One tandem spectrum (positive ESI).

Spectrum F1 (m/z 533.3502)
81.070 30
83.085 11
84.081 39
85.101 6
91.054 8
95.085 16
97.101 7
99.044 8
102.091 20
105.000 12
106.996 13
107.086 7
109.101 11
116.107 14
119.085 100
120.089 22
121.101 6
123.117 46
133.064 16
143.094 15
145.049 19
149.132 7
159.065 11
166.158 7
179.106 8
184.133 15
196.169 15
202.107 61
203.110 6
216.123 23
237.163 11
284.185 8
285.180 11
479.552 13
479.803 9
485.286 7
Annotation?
Ion formula C30H50N2O4P+; adduct and structure open. This ion alone may not settle the call. It comes off at 0.5 min.
Peak assignments: 81.070: C6H9+ | 83.085: C6H11+ | 84.081: C5H10N+ | 85.101: C6H13+ | 91.054: C7H7+ | 95.085: C7H11+ | 97.101: C7H13+ | 102.091: C5H12NO+ | 107.086: C8H11+ | 109.101: C8H13+ | 116.107: C6H14NO+ | 119.085: C9H11+ | 121.101: C9H13+ | 123.117: C9H15+ | 133.064: C9H9O+ | 149.132: C11H17+ | 166.158: C11H20N+ | 196.169: C12H22NO+ | 237.163: C18H21+

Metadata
Acquired on: Thermo Fusion
Method: positive ion mode
Material: metabolite standards
Run type: standard
Dataset: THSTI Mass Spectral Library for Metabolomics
